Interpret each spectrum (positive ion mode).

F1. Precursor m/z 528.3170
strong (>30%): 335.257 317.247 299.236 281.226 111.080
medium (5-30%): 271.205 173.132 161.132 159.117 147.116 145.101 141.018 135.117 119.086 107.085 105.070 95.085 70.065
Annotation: C27H46NO9+; most likely C27H42O9 as [M+NH4]+. No structure assigned. RT 4.9 min.
Assigned peaks: 95.085: C7H11+; 105.070: C8H9+; 107.085: C8H11+; 111.080: C7H11O+; 119.086: C9H11+; 135.117: C10H15+; 141.018: C6H5O4+; 145.101: C11H13+; 147.116: C11H15+; 159.117: C12H15+; 161.132: C12H17+; 173.132: C13H17+; 271.205: C19H27O+; 281.226: C21H29+; 299.236: C21H31O+; 317.247: C21H33O2+; 335.257: C21H35O3+

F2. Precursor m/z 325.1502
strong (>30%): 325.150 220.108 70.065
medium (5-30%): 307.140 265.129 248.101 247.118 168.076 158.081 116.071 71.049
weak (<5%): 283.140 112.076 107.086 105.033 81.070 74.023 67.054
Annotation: C14H21N4O5+; most likely C14H20N4O5 as [M+H]+. No structure assigned. RT 4.8 min.
Assigned peaks: 70.065: C4H8N+; 71.049: C4H7O+; 112.076: C6H10NO+; 116.071: C5H10NO2+; 158.081: C7H12NO3+; 168.076: C7H10N3O2+; 220.108: C11H14N3O2+; 247.118: C12H15N4O2+ (loss of C2H6O3); 265.129: C12H17N4O3+ (loss of C2H4O2); 307.140: C14H19N4O4+ (loss of H2O); 325.150: precursor

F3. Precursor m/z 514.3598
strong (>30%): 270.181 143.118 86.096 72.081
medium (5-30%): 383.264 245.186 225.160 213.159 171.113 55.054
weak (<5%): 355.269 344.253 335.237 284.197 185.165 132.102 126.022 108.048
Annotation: C25H48N5O6+; most likely C25H47N5O6 as [M+H]+. No structure assigned. RT 4.8 min.
Assigned peaks: 55.054: C4H7+; 72.081: C4H10N+; 86.096: C5H12N+; 143.118: C7H15N2O+; 171.113: C8H15N2O2+; 185.165: C10H21N2O+; 213.159: C11H21N2O2+; 225.160: C12H21N2O2+; 245.186: C12H25N2O3+; 270.181: C13H24N3O3+; 355.269: C18H35N4O3+; 383.264: C19H35N4O4+

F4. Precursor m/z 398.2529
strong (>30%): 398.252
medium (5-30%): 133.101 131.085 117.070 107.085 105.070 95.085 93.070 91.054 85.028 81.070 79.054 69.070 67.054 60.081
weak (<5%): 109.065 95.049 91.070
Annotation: Lipid: CAR 14:3;O2 (C21H35NO6, [M+H]+). RT 4.9 min.
Assigned peaks: 60.081: C3H10N+; 67.054: C5H7+; 69.070: C5H9+; 79.054: C6H7+; 81.070: C6H9+; 85.028: C4H5O2+; 91.054: C7H7+; 93.070: C7H9+; 95.049: C6H7O+; 95.085: C7H11+; 105.070: C8H9+; 107.085: C8H11+; 109.065: C7H9O+; 117.070: C9H9+; 131.085: C10H11+; 133.101: C10H13+; 398.252: precursor

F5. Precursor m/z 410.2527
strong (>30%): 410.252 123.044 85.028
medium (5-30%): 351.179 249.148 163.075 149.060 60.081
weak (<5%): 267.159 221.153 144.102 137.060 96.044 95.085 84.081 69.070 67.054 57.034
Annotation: acylcarnitine; CAR 15:4;O2; C22H35NO6; [M+H]+. RT 4.8 min.
Assigned peaks: 60.081: C3H10N+; 85.028: C4H5O2+; 123.044: C7H7O2+; 144.102: C7H14NO2+; 149.060: C9H9O2+; 163.075: C10H11O2+; 249.148: C15H21O3+; 351.179: C19H27O6+ (loss of C3H9N); 410.252: precursor

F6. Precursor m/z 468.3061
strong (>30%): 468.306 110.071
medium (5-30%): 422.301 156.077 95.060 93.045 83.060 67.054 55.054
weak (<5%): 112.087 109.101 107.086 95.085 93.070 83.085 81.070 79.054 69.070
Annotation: C24H42N3O6+; most likely C24H41N3O6 as [M+H]+. No structure assigned. RT 4.8 min.
Assigned peaks: 55.054: C4H7+; 67.054: C5H7+; 69.070: C5H9+; 81.070: C6H9+; 83.060: C4H7N2+; 93.045: C5H5N2+; 95.060: C5H7N2+; 109.101: C8H13+; 110.071: C5H8N3+; 112.087: C5H10N3+; 156.077: C6H10N3O2+; 422.301: C23H40N3O4+ (loss of CH2O2); 468.306: precursor

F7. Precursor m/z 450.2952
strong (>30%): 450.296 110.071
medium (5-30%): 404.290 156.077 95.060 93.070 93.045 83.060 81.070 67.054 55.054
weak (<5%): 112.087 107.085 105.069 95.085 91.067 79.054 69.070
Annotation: C24H40N3O5+; most likely C24H39N3O5 as [M+H]+. No structure assigned. RT 4.9 min.
Assigned peaks: 55.054: C4H7+; 67.054: C5H7+; 69.070: C5H9+; 79.054: C6H7+; 81.070: C6H9+; 83.060: C4H7N2+; 93.045: C5H5N2+; 93.070: C7H9+; 95.060: C5H7N2+; 95.085: C7H11+; 110.071: C5H8N3+; 112.087: C5H10N3+; 156.077: C6H10N3O2+; 404.290: C23H38N3O3+ (loss of CH2O2); 450.296: precursor

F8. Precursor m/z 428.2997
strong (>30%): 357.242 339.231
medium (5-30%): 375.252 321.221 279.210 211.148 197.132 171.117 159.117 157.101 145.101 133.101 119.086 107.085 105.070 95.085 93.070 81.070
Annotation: C23H42NO6+; most likely C23H38O6 as [M+NH4]+. No structure assigned. Class: Steroids and steroid derivatives. RT 4.8 min.
Assigned peaks: 81.070: C6H9+; 93.070: C7H9+; 95.085: C7H11+; 105.070: C8H9+; 107.085: C8H11+; 119.086: C9H11+; 133.101: C10H13+; 145.101: C11H13+; 157.101: C12H13+; 159.117: C12H15+; 171.117: C13H15+; 197.132: C15H17+; 211.148: C16H19+; 279.210: C21H27+; 339.231: C23H31O2+ (loss of H11NO4); 357.242: C23H33O3+ (loss of H9NO3); 375.252: C23H35O4+ (loss of 2 H2O + NH3)

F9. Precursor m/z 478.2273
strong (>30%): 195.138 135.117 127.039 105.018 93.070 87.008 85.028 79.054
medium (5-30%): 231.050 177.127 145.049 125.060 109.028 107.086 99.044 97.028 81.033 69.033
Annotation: C21H36NO11+; most likely C21H32O11 as [M+NH4]+. No structure assigned. RT 4.8 min.
Structure candidates for C21H32O11 [M+NH4]+, most likely first: CCC=CCC1C(CC(=O)O)CCC1OC1OC(COC(=O)CC(=O)O)C(O)C(O)C1O (in silico) 0.12; none of these 0.88
Assigned peaks: 69.033: C4H5O+; 79.054: C6H7+; 81.033: C5H5O+; 85.028: C4H5O2+; 87.008: C3H3O3+; 93.070: C7H9+; 97.028: C5H5O2+; 99.044: C5H7O2+; 105.018: C3H5O4+; 107.086: C8H11+; 109.028: C6H5O2+; 125.060: C7H9O2+; 127.039: C6H7O3+; 135.117: C10H15+; 145.049: C6H9O4+; 177.127: C12H17O+; 195.138: C12H19O2+; 231.050: C9H11O7+

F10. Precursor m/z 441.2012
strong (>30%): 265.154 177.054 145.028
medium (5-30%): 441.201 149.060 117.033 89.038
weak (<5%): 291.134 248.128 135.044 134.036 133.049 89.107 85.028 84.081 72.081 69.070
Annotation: Tentative: Diferuloyl putrescine (C24H28N2O6, [M+H]+), COc1cc(C=CC(=O)NCCCCNC(=O)C=Cc2ccc(O)c(OC)c2)ccc1O, or a close isomer. RT 4.9 min.
Assigned peaks: 117.033: C8H5O+; 145.028: C9H5O2+; 149.060: C9H9O2+; 177.054: C10H9O3+; 248.128: C14H18NO3+; 265.154: C14H21N2O3+; 291.134: C15H19N2O4+; 441.201: precursor

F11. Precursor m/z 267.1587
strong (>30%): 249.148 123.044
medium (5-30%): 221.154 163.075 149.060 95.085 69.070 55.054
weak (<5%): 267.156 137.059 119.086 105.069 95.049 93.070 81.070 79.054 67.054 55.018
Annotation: Composition C15H23O4+; not identified further. RT 4.9 min.
Assigned peaks: 55.054: C4H7+; 69.070: C5H9+; 95.085: C7H11+; 123.044: C7H7O2+; 137.059: C8H9O2+; 149.060: C9H9O2+; 163.075: C10H11O2+; 221.154: C14H21O2+ (loss of CH2O2); 249.148: C15H21O3+ (loss of H2O); 267.156: precursor

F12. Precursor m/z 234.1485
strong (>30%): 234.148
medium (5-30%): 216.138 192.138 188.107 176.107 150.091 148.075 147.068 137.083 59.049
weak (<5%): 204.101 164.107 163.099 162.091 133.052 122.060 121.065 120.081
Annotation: Composition C14H20NO2+; not identified further. RT 4.8 min.
Assigned peaks: 59.049: C3H7O+; 120.081: C8H10N+; 121.065: C8H9O+; 122.060: C7H8NO+; 133.052: C8H7NO+•; 137.083: C8H11NO+•; 147.068: C9H9NO+•; 148.075: C9H10NO+ (loss of C5H10O); 150.091: C9H12NO+ (loss of C5H8O); 162.091: C10H12NO+ (loss of C4H8O); 163.099: C10H13NO+•; 164.107: C10H14NO+ (loss of C4H6O); 176.107: C11H14NO+ (loss of C3H6O); 188.107: C12H14NO+ (loss of C2H6O); 192.138: C12H18NO+ (loss of C2H2O); 204.101: C12H14NO2+ (loss of C2H6); 216.138: C14H18NO+ (loss of H2O); 234.148: precursor

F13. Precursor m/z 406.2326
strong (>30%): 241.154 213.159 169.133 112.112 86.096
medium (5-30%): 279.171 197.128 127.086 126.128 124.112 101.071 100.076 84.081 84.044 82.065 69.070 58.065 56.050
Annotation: C21H32N3O5+; most likely C21H31N3O5 as [M+H]+. No structure assigned. RT 4.9 min.
Assigned peaks: 56.050: C3H6N+; 58.065: C3H8N+; 69.070: C5H9+; 82.065: C5H8N+; 84.044: C4H6NO+; 84.081: C5H10N+; 86.096: C5H12N+; 100.076: C5H10NO+; 101.071: C4H9N2O+; 112.112: C7H14N+; 124.112: C8H14N+; 126.128: C8H16N+; 127.086: C6H11N2O+; 169.133: C9H17N2O+; 197.128: C10H17N2O2+; 213.159: C11H21N2O2+; 241.154: C12H21N2O3+; 279.171: C15H23N2O3+

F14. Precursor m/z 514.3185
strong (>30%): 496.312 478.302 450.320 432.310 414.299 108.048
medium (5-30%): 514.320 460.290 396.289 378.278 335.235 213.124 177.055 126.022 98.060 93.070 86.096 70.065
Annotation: C27H48NO6S+; most likely C27H47NO6S as [M+H]+. No structure assigned. Class: Steroids and steroid derivatives. RT 4.9 min.
Assigned peaks: 70.065: C4H8N+; 86.096: C5H12N+; 93.070: C7H9+; 98.060: C5H8NO+; 108.048: C3H10NOS+; 126.022: C2H8NO3S+; 177.055: C10H9O3+; 335.235: C24H31O+; 378.278: C26H36NO+; 396.289: C26H38NO2+; 414.299: C26H40NO3+; 432.310: C26H42NO4+ (loss of CH6O2S); 450.320: C26H44NO5+ (loss of CH4OS); 514.320: precursor

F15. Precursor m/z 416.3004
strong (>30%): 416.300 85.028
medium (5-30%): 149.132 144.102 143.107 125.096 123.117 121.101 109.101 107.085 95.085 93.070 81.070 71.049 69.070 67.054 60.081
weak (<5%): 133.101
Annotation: Lipid: CAR 15:1;O2 (C22H41NO6, [M+H]+). RT 4.7 min.
Assigned peaks: 60.081: C3H10N+; 67.054: C5H7+; 69.070: C5H9+; 71.049: C4H7O+; 81.070: C6H9+; 85.028: C4H5O2+; 93.070: C7H9+; 95.085: C7H11+; 107.085: C8H11+; 109.101: C8H13+; 121.101: C9H13+; 123.117: C9H15+; 125.096: C8H13O+; 133.101: C10H13+; 143.107: C8H15O2+; 144.102: C7H14NO2+; 149.132: C11H17+; 416.300: precursor

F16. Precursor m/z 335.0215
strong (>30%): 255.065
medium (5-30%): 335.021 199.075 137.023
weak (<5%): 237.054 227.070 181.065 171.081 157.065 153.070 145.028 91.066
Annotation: Composition C15H11O7S+; not identified further. RT 4.7 min.
Assigned peaks: 137.023: C7H5O3+; 199.075: C13H11O2+; 227.070: C14H11O3+; 255.065: C15H11O4+ (loss of SO3); 335.021: precursor

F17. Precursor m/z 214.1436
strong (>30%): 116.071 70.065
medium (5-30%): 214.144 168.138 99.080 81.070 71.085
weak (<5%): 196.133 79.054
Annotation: Composition C11H20NO3+; not identified further. RT 5.0 min.
Assigned peaks: 70.065: C4H8N+; 71.085: C5H11+; 81.070: C6H9+; 99.080: C6H11O+; 116.071: C5H10NO2+ (loss of C6H10O); 168.138: C10H18NO+ (loss of CH2O2); 214.144: precursor

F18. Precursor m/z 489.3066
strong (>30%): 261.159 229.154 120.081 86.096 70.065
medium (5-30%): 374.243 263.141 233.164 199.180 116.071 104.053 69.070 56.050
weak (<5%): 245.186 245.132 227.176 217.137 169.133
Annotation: C26H41N4O5+; most likely C26H40N4O5 as [M+H]+. No structure assigned. Class: Polypeptides. RT 4.7 min.
Structure candidates for C26H40N4O5 [M+H]+, most likely first: CCC(C)C(N)C(=O)NC(Cc1ccccc1)C(=O)NC(C(=O)N1CCCC1C(=O)O)C(C)CC (in silico) 0.09; CCC(C)C(N)C(=O)NC(Cc1ccccc1)C(=O)NC(CC(C)C)C(=O)N1CCCC1C(=O)O (in silico) 0.03; CCC(C)C(NC(=O)C(Cc1ccccc1)NC(=O)C(N)CC(C)C)C(=O)N1CCCC1C(=O)O (in silico) 0.03; none of these 0.85
Assigned peaks: 56.050: C3H6N+; 69.070: C5H9+; 70.065: C4H8N+; 86.096: C5H12N+; 116.071: C5H10NO2+; 120.081: C8H10N+; 199.180: C11H23N2O+; 229.154: C11H21N2O3+; 233.164: C14H21N2O+; 245.132: C19H17+; 261.159: C15H21N2O2+; 374.243: C21H32N3O3+

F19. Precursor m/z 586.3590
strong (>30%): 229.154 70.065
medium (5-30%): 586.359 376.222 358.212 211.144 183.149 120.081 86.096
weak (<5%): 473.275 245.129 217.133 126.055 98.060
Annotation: C31H48N5O6+; most likely C31H47N5O6 as [M+H]+. No structure assigned. RT 4.9 min.
Assigned peaks: 70.065: C4H8N+; 86.096: C5H12N+; 120.081: C8H10N+; 183.149: C10H19N2O+; 211.144: C11H19N2O2+; 217.133: C13H17N2O+; 229.154: C11H21N2O3+; 358.212: C20H28N3O3+; 376.222: C20H30N3O4+; 586.359: precursor

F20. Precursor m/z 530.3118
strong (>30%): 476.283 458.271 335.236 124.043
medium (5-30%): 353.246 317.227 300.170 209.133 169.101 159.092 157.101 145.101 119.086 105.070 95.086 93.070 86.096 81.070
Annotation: C27H48NO7S+; most likely C27H47NO7S as [M+H]+. No structure assigned. RT 5.0 min.
Assigned peaks: 81.070: C6H9+; 86.096: C5H12N+; 93.070: C7H9+; 95.086: C7H11+; 105.070: C8H9+; 119.086: C9H11+; 124.043: C3H10NO2S+; 145.101: C11H13+; 157.101: C12H13+; 169.101: C13H13+; 209.133: C16H17+; 317.227: C24H29+; 335.236: C24H31O+; 353.246: C24H33O2+; 458.271: C27H40NO3S+ (loss of H8O4); 476.283: C27H42NO4S+ (loss of 3 H2O)

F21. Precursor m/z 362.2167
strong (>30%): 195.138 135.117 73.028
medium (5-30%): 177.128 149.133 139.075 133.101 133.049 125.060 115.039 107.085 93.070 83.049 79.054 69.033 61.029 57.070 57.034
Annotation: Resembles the [M+NH4]+ spectrum of 2-[2-[(Z)-pent-2-enyl]-3-[3,4,5-trihydroxy-6-(hydroxymethyl)oxan-2-yl]oxycyclopentyl]acetic acid (CCC=CCC1C(CC(=O)O)CCC1OC1OC(CO)C(O)C(O)C1O, m/z 392.2279); the precursor differs by -CH2O. So [M+NH4]+ of C17H28O7. The scaffold is a hypothesis. RT 4.9 min.
Assigned peaks: 57.070: C4H9+; 61.029: C2H5O2+; 69.033: C4H5O+; 79.054: C6H7+; 83.049: C5H7O+; 93.070: C7H9+; 107.085: C8H11+; 115.039: C5H7O3+; 125.060: C7H9O2+; 133.101: C10H13+; 135.117: C10H15+; 139.075: C8H11O2+; 149.133: C11H17+; 177.128: C12H17O+; 195.138: C12H19O2+

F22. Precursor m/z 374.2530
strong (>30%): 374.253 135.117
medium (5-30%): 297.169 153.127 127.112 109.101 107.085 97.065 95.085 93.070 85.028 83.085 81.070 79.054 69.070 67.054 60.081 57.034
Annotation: acylcarnitine; CAR 12:1;O2; C19H35NO6; [M+H]+. RT 4.8 min.
Assigned peaks: 57.034: C3H5O+; 60.081: C3H10N+; 67.054: C5H7+; 69.070: C5H9+; 79.054: C6H7+; 81.070: C6H9+; 83.085: C6H11+; 85.028: C4H5O2+; 93.070: C7H9+; 95.085: C7H11+; 97.065: C6H9O+; 107.085: C8H11+; 109.101: C8H13+; 127.112: C8H15O+; 135.117: C10H15+; 153.127: C10H17O+; 297.169: C16H25O5+ (loss of C3H11NO); 374.253: precursor

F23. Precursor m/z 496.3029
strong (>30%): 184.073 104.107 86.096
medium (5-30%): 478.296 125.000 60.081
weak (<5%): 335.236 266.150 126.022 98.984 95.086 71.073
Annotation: [M+H]+ of PC 15:0, C23H46NO8P. RT 4.8 min.
Assigned peaks: 60.081: C3H10N+; 86.096: C5H12N+; 104.107: C5H14NO+; 125.000: C2H6O4P+; 184.073: C5H15NO4P+

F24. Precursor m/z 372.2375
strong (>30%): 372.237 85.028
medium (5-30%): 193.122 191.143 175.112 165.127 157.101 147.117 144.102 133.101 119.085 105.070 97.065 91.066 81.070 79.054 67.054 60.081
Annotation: Level 3: CAR 12:2;O2 | C19H33NO6 | [M+H]+. RT 4.7 min.
Assigned peaks: 60.081: C3H10N+; 67.054: C5H7+; 79.054: C6H7+; 81.070: C6H9+; 85.028: C4H5O2+; 97.065: C6H9O+; 105.070: C8H9+; 119.085: C9H11+; 133.101: C10H13+; 144.102: C7H14NO2+; 147.117: C11H15+; 157.101: C12H13+; 165.127: C11H17O+; 175.112: C12H15O+; 191.143: C13H19O+; 193.122: C12H17O2+; 372.237: precursor

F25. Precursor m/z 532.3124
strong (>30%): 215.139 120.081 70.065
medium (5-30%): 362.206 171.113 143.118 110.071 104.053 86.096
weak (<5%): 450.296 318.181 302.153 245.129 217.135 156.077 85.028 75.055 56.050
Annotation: C27H42N5O6+; most likely C27H41N5O6 as [M+H]+. No structure assigned. RT 4.7 min.
Structure candidates for C27H41N5O6 [M+H]+, most likely first: CCC(C)C(NC(=O)CN)C(=O)NC(Cc1ccccc1)C(=O)N1CCCC1C(=O)NC(C(=O)O)C(C)C (in silico) 0.18; none of these 0.82
Assigned peaks: 70.065: C4H8N+; 86.096: C5H12N+; 110.071: C5H8N3+; 120.081: C8H10N+; 143.118: C7H15N2O+; 171.113: C8H15N2O2+; 215.139: C10H19N2O3+; 362.206: C19H28N3O4+

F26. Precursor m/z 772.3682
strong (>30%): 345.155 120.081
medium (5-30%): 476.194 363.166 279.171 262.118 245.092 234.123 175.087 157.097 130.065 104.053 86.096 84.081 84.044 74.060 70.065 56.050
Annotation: C37H54N7O9S+; most likely C37H53N7O9S as [M+H]+. No structure assigned. RT 5.0 min.
Assigned peaks: 56.050: C3H6N+; 70.065: C4H8N+; 74.060: C3H8NO+; 84.044: C4H6NO+; 84.081: C5H10N+; 86.096: C5H12N+; 104.053: C4H10NS+; 120.081: C8H10N+; 130.065: C9H8N+; 157.097: C7H13N2O2+; 175.087: C10H11N2O+; 234.123: C12H16N3O2+; 262.118: C13H16N3O3+; 279.171: C15H23N2O3+

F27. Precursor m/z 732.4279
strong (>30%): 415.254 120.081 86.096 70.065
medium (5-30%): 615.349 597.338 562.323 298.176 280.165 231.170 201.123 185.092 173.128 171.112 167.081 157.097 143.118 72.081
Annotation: C36H58N7O9+; most likely C36H57N7O9 as [M+H]+. No structure assigned. RT 4.7 min.
Assigned peaks: 70.065: C4H8N+; 72.081: C4H10N+; 86.096: C5H12N+; 120.081: C8H10N+; 143.118: C7H15N2O+; 157.097: C7H13N2O2+; 167.081: C8H11N2O2+; 171.112: C8H15N2O2+; 173.128: C8H17N2O2+; 185.092: C8H13N2O3+; 201.123: C9H17N2O3+; 231.170: C11H23N2O3+; 280.165: C14H22N3O3+; 298.176: C14H24N3O4+; 415.254: C19H35N4O6+; 562.323: C28H44N5O7+; 597.338: C31H45N6O6+; 615.349: C31H47N6O7+

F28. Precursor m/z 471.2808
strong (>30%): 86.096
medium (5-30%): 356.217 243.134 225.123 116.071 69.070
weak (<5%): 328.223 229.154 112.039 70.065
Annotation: C22H39N4O7+; most likely C22H38N4O7 as [M+H]+. No structure assigned. RT 4.7 min.
Assigned peaks: 69.070: C5H9+; 86.096: C5H12N+; 116.071: C5H10NO2+; 225.123: C11H17N2O3+; 243.134: C11H19N2O4+; 328.223: C16H30N3O4+; 356.217: C17H30N3O5+

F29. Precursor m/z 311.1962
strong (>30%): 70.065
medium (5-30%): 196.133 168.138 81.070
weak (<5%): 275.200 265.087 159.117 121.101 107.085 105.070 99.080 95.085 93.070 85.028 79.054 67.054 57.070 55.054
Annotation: C16H27N2O4+; most likely C16H26N2O4 as [M+H]+. No structure assigned. RT 5.0 min.
Structure candidates for C16H26N2O4 [M+H]+, most likely first: CCCCCC(=O)N1CCCC1C(=O)N1CCCC1C(=O)O (in silico) 0.16; none of these 0.84
Assigned peaks: 70.065: C4H8N+; 81.070: C6H9+; 168.138: C10H18NO+; 196.133: C11H18NO2+

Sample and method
Species: Mus musculus
MS platform: Q Exactive
Study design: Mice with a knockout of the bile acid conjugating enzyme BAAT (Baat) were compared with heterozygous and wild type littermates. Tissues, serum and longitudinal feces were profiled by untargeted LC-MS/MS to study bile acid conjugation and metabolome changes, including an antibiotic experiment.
Sample: extract: 70% methanol; material: cecum
Study: BAAT knockout mouse metabolome
